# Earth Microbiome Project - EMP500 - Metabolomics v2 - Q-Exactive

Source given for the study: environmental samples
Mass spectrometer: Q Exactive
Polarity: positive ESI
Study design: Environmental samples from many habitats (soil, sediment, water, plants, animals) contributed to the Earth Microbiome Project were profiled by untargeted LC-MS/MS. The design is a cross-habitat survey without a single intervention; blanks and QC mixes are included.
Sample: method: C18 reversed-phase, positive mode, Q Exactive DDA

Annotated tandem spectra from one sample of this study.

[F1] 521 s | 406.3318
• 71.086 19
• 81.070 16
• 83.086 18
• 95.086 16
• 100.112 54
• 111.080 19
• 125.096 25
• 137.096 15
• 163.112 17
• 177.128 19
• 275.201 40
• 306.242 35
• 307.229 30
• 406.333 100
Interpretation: Tentative composition C25H44NO3+. Confidence 0.73.

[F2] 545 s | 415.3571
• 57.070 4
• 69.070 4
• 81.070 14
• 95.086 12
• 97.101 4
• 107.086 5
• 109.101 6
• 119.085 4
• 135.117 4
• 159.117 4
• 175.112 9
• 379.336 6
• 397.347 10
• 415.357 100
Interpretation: Main product ions: 397.347 C28H45O+, 175.112 C12H15O+, 95.086 C7H11+, 81.070 C6H9+. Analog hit: cholestan-6-oxo-3,5-diol (LMST01010126) | CC(C)CCCC(C)C1CCC2C3CC(=O)C4(O)CC(O)CCC4(C)C3CCC12C | [M+H-H2O]+ | delta +14.0157 | +CH2. Ion formula C28H47O2+. Likely change: one more CH2 (methylated form or homolog). The scaffold is a hypothesis.

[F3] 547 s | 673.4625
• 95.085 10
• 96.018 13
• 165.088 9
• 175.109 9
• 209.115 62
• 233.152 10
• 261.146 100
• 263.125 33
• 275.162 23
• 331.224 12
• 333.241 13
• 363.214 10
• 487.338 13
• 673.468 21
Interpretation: Not annotated.

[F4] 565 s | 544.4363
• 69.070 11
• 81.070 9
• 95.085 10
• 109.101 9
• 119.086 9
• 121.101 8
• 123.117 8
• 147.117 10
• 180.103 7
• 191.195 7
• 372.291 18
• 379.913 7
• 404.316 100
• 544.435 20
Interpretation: Peaks explained: 404.316 C25H42NO3+, 372.291 C24H38NO2+, 69.070 C5H9+. Tentative composition C34H58NO4+. Confidence 0.88.

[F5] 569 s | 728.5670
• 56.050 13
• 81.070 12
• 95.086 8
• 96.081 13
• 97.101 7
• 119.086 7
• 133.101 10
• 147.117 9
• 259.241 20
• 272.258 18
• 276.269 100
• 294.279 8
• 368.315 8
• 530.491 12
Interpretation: Peaks explained: 276.269 C19H34N+, 272.258 C16H34NO2+, 96.081 C6H10N+, 56.050 C3H6N+. Lipid HexCer 35:2;O3 (C41H77NO9, [M+H]+); chains and positions are not fixed. Confidence 0.95.

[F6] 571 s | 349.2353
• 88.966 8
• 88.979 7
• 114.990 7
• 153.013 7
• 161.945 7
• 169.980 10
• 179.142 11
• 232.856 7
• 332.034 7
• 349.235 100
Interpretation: Unknown.

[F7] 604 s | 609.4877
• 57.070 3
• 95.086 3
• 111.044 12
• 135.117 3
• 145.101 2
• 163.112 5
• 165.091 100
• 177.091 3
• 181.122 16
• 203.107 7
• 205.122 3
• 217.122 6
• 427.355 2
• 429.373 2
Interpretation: Main product ions: 181.122 C11H17O2+, 165.091 C10H13O2+, 111.044 C6H7O2+. Ion formula C40H65O4+; adduct and structure open. Confidence 0.92.

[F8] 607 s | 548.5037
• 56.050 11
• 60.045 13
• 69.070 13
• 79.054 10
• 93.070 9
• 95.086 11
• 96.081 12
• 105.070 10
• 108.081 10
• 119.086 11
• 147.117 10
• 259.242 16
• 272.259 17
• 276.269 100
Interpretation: Fragment formulas: 276.269 C19H34N+, 272.259 C16H34NO2+. Ion formula C35H66NO3+; adduct and structure open. Confidence 1.00.
